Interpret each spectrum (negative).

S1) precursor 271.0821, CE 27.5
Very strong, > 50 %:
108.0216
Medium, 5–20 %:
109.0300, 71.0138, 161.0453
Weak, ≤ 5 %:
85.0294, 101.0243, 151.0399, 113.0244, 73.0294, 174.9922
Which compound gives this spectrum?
[M-H]-, C12H16O7, OCC1OC(Oc2ccc(O)cc2)C(O)C(O)C1O, Arbutin [level 2] Isomers are not excluded. (Organic oxygen compounds / Organooxygen compounds).
Peak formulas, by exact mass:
- 71.0138: C3H3O2-
- 73.0294: C3H5O2- loss of C9H10O5
- 85.0294: C4H5O2- loss of C8H10O5
- 101.0243: C4H5O3- loss of C8H10O4
- 108.0216: C6H4O2-•
- 109.0300: C6H5O2- loss of C6H10O5
- 113.0244: C5H5O3- loss of C7H10O4
- 151.0399: C8H7O3- loss of C4H8O4
- 161.0453: C6H9O5- loss of C6H6O2

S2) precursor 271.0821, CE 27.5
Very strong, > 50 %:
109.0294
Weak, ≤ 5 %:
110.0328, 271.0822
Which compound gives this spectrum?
The ion is C12H15O7-. Confidence 0.99.
Peak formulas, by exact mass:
- 109.0294: C6H5O2- loss of C6H10O5
- 271.0822: precursor

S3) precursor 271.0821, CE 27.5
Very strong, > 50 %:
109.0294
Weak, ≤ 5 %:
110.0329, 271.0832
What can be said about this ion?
The ion is C12H15O7-. Confidence 0.99.
Peak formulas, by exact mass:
- 109.0294: C6H5O2- loss of C6H10O5
- 271.0832: precursor

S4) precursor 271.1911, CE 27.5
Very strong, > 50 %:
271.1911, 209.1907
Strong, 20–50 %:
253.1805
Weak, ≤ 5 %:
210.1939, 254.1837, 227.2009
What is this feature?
C15H27O4-; most likely C15H28O4 as [M-H]-. No structure assigned. Class: Fatty Acyls. Confidence 0.99.
Ranked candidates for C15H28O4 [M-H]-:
- 0.46 Pentadecanedioic acid, O=C(O)CCCCCCCCCCCCCC(=O)O
- 0.04 2,6,10-trimethyldodecanedioic acid, CC(CCCC(C)CC(=O)O)CCCC(C)C(=O)O
- 0.50 other
Peak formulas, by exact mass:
- 209.1907: C14H25O- loss of CH2O3
- 253.1805: C15H25O3- loss of H2O
- 271.1911: precursor

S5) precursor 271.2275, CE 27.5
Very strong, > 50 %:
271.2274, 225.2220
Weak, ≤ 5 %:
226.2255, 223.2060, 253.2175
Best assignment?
The ion is C16H31O3-. Class: Fatty Acyls. Confidence 1.00.
Peak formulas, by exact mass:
- 225.2220: C15H29O- loss of CH2O2
- 271.2274: precursor

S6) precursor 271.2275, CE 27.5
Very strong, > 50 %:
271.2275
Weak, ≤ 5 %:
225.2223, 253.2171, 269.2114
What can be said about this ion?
The ion is C16H31O3-. Class: Fatty Acyls. Confidence 1.00.
Peak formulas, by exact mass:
- 225.2223: C15H29O- loss of CH2O2
- 253.2171: C16H29O2- loss of H2O
- 271.2275: precursor

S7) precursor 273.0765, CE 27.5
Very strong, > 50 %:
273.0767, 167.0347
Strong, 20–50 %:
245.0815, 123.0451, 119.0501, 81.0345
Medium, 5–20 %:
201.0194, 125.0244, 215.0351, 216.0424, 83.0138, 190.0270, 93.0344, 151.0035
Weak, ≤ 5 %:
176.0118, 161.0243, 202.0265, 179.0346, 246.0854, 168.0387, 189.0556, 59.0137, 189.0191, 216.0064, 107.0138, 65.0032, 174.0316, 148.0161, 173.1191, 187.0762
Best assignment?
Formula C15H14O5, ion [M-H]-. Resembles phloretin (O=C(CCc1ccc(O)cc1)c1c(O)cc(O)cc1O) but not peak for peak; possibly an isomer. Class: Linear 1,3-diarylpropanoids. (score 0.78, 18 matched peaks).
Peak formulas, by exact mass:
- 65.0032: C4HO-
- 81.0345: C5H5O- loss of C10H8O4
- 83.0138: C4H3O2- loss of C11H10O3
- 93.0344: C6H5O- loss of C9H8O4
- 119.0501: C8H7O- loss of C7H6O4
- 123.0451: C7H7O2- loss of C8H6O3
- 125.0244: C6H5O3- loss of C9H8O2
- 167.0347: C8H7O4- loss of C7H6O
- 179.0346: C9H7O4- loss of C6H6O
- 187.0762: C12H11O2- loss of C3H2O3
- 189.0556: C11H9O3- loss of C4H4O2
- 273.0767: precursor

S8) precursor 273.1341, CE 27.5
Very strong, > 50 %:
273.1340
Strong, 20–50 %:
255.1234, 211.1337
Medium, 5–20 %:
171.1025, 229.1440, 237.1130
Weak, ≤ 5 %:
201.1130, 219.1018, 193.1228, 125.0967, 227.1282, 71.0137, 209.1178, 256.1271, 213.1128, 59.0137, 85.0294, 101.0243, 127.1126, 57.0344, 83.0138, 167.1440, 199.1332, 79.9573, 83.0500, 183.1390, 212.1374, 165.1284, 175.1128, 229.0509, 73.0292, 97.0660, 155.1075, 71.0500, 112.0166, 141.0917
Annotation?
The ion is C13H21O6-. Confidence 1.00.
Peak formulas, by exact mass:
- 57.0344: C3H5O-
- 59.0137: C2H3O2-
- 71.0137: C3H3O2-
- 83.0138: C4H3O2- loss of C9H18O4
- 85.0294: C4H5O2- loss of C9H16O4
- 101.0243: C4H5O3- loss of C9H16O3
- 125.0967: C8H13O- loss of C5H8O5
- 127.1126: C8H15O- loss of C5H6O5
- 167.1440: C11H19O- loss of C2H2O5
- 171.1025: C9H15O3- loss of C4H6O3
- 193.1228: C12H17O2- loss of CH4O4
- 201.1130: C10H17O4- loss of C3H4O2
- 209.1178: C12H17O3- loss of CH2O2 + H2O
- 211.1337: C12H19O3- loss of CH2O3
- 213.1128: C11H17O4- loss of C2H4O2
- 229.1440: C12H21O4- loss of CO2
- 237.1130: C13H17O4- loss of 2 H2O
- 255.1234: C13H19O5- loss of H2O
- 273.1340: precursor

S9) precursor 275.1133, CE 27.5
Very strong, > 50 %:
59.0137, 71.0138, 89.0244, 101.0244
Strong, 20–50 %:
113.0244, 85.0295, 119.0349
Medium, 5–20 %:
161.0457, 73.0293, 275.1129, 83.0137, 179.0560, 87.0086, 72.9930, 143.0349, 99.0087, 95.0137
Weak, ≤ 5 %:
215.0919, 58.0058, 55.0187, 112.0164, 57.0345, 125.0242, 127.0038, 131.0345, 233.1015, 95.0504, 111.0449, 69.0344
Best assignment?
C12H19O7-; most likely C12H20O7 as [M-H]-. No structure assigned. Class: Organooxygen compounds. Confidence 0.98.
Peak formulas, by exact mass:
- 59.0137: C2H3O2-
- 71.0138: C3H3O2-
- 72.9930: C2HO3-
- 73.0293: C3H5O2-
- 83.0137: C4H3O2- loss of C8H16O5
- 85.0295: C4H5O2- loss of C8H14O5
- 87.0086: C3H3O3- loss of C9H16O4
- 89.0244: C3H5O3- loss of C9H14O4
- 95.0137: C5H3O2- loss of C7H16O5
- 99.0087: C4H3O3- loss of C8H16O4
- 101.0244: C4H5O3- loss of C8H14O4
- 113.0244: C5H5O3- loss of C7H14O4
- 119.0349: C4H7O4- loss of C8H12O3
- 143.0349: C6H7O4- loss of C6H12O3
- 161.0457: C6H9O5- loss of C6H10O2
- 179.0560: C6H11O6- loss of C6H8O
- 215.0919: C10H15O5- loss of C2H4O2
- 275.1129: precursor

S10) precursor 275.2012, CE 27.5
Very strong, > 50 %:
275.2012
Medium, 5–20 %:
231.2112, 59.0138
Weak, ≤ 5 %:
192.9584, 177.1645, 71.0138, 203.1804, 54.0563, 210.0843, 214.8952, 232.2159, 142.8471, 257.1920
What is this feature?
The ion is C18H27O2-. Class: Fatty Acyls. Confidence 1.00.
Peak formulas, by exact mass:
- 59.0138: C2H3O2-
- 71.0138: C3H3O2-
- 177.1645: C13H21- loss of C5H6O2
- 203.1804: C15H23- loss of C3H4O2
- 231.2112: C17H27- loss of CO2
- 257.1920: C18H25O- loss of H2O
- 275.2012: precursor

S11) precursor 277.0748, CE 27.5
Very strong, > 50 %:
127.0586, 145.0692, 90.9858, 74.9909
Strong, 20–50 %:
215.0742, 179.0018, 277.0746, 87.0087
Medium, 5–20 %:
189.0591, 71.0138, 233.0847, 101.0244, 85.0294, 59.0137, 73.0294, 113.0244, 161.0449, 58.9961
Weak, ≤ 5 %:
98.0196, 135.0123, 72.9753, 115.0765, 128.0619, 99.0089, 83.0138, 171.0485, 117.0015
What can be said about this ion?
C11H17O6S-; most likely C11H18O6S as [M-H]-. No structure assigned. Confidence 0.97.
Peak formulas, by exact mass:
- 58.9961: C2H3S-
- 59.0137: C2H3O2-
- 71.0138: C3H3O2-
- 73.0294: C3H5O2-
- 74.9909: C2H3OS-
- 85.0294: C4H5O2- loss of C7H12O4S
- 87.0087: C3H3O3- loss of C8H14O3S
- 90.9858: C2H3O2S- loss of C9H14O4
- 101.0244: C4H5O3- loss of C7H12O3S
- 113.0244: C5H5O3- loss of C6H12O3S
- 127.0586: C7H11S- loss of C4H6O6
- 135.0123: C4H7O3S- loss of C7H10O3
- 145.0692: C7H13OS- loss of C4H4O5
- 179.0018: C5H7O5S- loss of C6H10O
- 189.0591: C8H13O3S- loss of C3H4O3
- 215.0742: C10H15O3S- loss of CH2O3
- 233.0847: C10H17O4S- loss of CO2
- 277.0746: precursor

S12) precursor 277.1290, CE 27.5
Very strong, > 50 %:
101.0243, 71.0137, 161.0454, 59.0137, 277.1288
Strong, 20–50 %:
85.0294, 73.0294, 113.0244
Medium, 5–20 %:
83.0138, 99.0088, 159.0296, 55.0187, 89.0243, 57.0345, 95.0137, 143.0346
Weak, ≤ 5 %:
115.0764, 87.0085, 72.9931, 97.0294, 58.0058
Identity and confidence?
C12H21O7-; most likely C12H22O7 as [M-H]-. No structure assigned. Confidence 0.99.
Peak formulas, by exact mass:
- 55.0187: C3H3O-
- 57.0345: C3H5O-
- 59.0137: C2H3O2-
- 71.0137: C3H3O2-
- 73.0294: C3H5O2-
- 83.0138: C4H3O2- loss of C8H18O5
- 85.0294: C4H5O2- loss of C8H16O5
- 87.0085: C3H3O3- loss of C9H18O4
- 89.0243: C3H5O3- loss of C9H16O4
- 95.0137: C5H3O2- loss of C7H18O5
- 99.0088: C4H3O3- loss of C8H18O4
- 101.0243: C4H5O3- loss of C8H16O4
- 113.0244: C5H5O3- loss of C7H16O4
- 115.0764: C6H11O2- loss of C6H10O5
- 143.0346: C6H7O4- loss of C6H14O3
- 159.0296: C6H7O5- loss of C6H14O2
- 161.0454: C6H9O5- loss of C6H12O2
- 277.1288: precursor

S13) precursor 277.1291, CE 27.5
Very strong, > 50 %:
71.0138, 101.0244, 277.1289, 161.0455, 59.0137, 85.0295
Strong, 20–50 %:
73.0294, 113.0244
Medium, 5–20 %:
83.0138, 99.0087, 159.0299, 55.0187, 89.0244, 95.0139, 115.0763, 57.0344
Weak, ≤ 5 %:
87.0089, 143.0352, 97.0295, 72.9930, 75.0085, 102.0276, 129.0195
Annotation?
C12H21O7-; most likely C12H22O7 as [M-H]-. No structure assigned. Confidence 0.99.
Peak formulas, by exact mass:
- 55.0187: C3H3O-
- 57.0344: C3H5O-
- 59.0137: C2H3O2-
- 71.0138: C3H3O2-
- 73.0294: C3H5O2-
- 83.0138: C4H3O2- loss of C8H18O5
- 85.0295: C4H5O2- loss of C8H16O5
- 87.0089: C3H3O3- loss of C9H18O4
- 89.0244: C3H5O3- loss of C9H16O4
- 95.0139: C5H3O2- loss of C7H18O5
- 99.0087: C4H3O3- loss of C8H18O4
- 101.0244: C4H5O3- loss of C8H16O4
- 113.0244: C5H5O3- loss of C7H16O4
- 115.0763: C6H11O2- loss of C6H10O5
- 143.0352: C6H7O4- loss of C6H14O3
- 159.0299: C6H7O5- loss of C6H14O2
- 161.0455: C6H9O5- loss of C6H12O2
- 277.1289: precursor

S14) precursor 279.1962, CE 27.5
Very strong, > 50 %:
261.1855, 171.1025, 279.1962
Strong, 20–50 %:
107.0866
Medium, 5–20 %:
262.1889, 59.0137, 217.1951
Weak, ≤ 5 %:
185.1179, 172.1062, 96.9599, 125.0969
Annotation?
The ion is C17H27O3-. Class: Fatty Acyls. Confidence 1.00.
Peak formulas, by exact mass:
- 59.0137: C2H3O2-
- 107.0866: C8H11- loss of C9H16O3
- 171.1025: C9H15O3- loss of C8H12
- 185.1179: C10H17O3- loss of C7H10
- 261.1855: C17H25O2- loss of H2O
- 279.1962: precursor

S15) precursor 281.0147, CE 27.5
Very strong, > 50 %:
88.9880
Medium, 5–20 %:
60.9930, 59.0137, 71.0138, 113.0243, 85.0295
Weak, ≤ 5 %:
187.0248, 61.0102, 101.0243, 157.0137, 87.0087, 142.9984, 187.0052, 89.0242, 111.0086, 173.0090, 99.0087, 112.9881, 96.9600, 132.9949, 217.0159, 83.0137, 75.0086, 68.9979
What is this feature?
C8H9O11-; most likely C8H10O11 as [M-H]-. No structure assigned. Confidence 0.78.
Peak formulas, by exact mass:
- 59.0137: C2H3O2-
- 60.9930: CHO3-
- 71.0138: C3H3O2-
- 85.0295: C4H5O2- loss of C4H4O9
- 88.9880: C2HO4- loss of C6H8O7
- 113.0243: C5H5O3- loss of C3H4O8

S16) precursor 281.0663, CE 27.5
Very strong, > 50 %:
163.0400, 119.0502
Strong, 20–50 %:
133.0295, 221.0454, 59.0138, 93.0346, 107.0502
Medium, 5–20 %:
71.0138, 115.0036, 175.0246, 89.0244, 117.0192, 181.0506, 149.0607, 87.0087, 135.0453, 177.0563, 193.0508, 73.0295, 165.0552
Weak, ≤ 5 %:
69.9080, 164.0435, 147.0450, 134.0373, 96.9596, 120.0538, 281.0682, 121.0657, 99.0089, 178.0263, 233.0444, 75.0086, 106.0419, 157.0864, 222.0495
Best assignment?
The ion is C13H13O7-. Confidence 1.00.
Peak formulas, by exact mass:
- 59.0138: C2H3O2-
- 71.0138: C3H3O2-
- 73.0295: C3H5O2-
- 87.0087: C3H3O3- loss of C10H10O4
- 89.0244: C3H5O3- loss of C10H8O4
- 93.0346: C6H5O- loss of C7H8O6
- 107.0502: C7H7O- loss of C6H6O6
- 115.0036: C4H3O4- loss of C9H10O3
- 117.0192: C4H5O4- loss of C9H8O3
- 119.0502: C8H7O- loss of C5H6O6
- 133.0295: C8H5O2- loss of C5H8O5
- 135.0453: C8H7O2- loss of C5H6O5
- 147.0450: C9H7O2- loss of C4H6O5
- 149.0607: C9H9O2- loss of C4H4O5
- 163.0400: C9H7O3- loss of C4H6O4
- 165.0552: C9H9O3- loss of C4H4O4
- 175.0246: C6H7O6- loss of C7H6O
- 177.0563: C10H9O3- loss of C3H4O4
- 181.0506: C9H9O4- loss of C4H4O3
- 193.0508: C10H9O4- loss of C3H4O3
- 221.0454: C11H9O5- loss of C2H4O2
- 281.0682: precursor

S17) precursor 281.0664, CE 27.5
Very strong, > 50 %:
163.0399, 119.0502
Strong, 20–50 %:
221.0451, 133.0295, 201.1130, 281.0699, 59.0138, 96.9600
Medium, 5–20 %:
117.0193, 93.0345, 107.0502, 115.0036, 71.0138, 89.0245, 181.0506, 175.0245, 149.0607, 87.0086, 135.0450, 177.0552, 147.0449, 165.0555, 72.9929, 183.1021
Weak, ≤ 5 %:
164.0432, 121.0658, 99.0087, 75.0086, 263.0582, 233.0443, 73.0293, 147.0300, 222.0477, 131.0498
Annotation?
The ion is C13H13O7-. Confidence 1.00.
Peak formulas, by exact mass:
- 59.0138: C2H3O2-
- 71.0138: C3H3O2-
- 72.9929: C2HO3-
- 87.0086: C3H3O3- loss of C10H10O4
- 89.0245: C3H5O3- loss of C10H8O4
- 93.0345: C6H5O- loss of C7H8O6
- 107.0502: C7H7O- loss of C6H6O6
- 115.0036: C4H3O4- loss of C9H10O3
- 117.0193: C4H5O4- loss of C9H8O3
- 119.0502: C8H7O- loss of C5H6O6
- 133.0295: C8H5O2- loss of C5H8O5
- 135.0450: C8H7O2- loss of C5H6O5
- 147.0449: C9H7O2- loss of C4H6O5
- 149.0607: C9H9O2- loss of C4H4O5
- 163.0399: C9H7O3- loss of C4H6O4
- 165.0555: C9H9O3- loss of C4H4O4
- 175.0245: C6H7O6- loss of C7H6O
- 177.0552: C10H9O3- loss of C3H4O4
- 181.0506: C9H9O4- loss of C4H4O3
- 221.0451: C11H9O5- loss of C2H4O2
- 281.0699: precursor

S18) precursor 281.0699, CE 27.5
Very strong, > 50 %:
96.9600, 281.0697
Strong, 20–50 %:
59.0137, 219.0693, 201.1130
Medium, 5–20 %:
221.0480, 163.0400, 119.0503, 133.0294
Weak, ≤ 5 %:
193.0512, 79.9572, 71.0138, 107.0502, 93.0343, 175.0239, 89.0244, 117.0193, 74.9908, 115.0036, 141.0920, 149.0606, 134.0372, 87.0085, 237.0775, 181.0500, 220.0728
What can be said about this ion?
The ion is C10H17O7S-. Confidence 0.99.
Peak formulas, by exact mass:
- 59.0137: C2H3O2-
- 71.0138: C3H3O2-
- 96.9600: HO4S- loss of C10H16O3
- 119.0503: C8H7O- loss of C2H10O6S
- 133.0294: C8H5O2- loss of C2H12O5S
- 163.0400: C9H7O3- loss of CH10O4S
- 193.0512: C10H9O4- loss of H8O3S
- 201.1130: C10H17O4- loss of SO3
- 219.0693: C9H15O4S- loss of CH2O3
- 281.0697: precursor

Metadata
Organism listed for the study: Salix chienii
MS platform: Q Exactive
Data set: Reference metabolome of Salix chienii, several tissues, redundant spectra removed
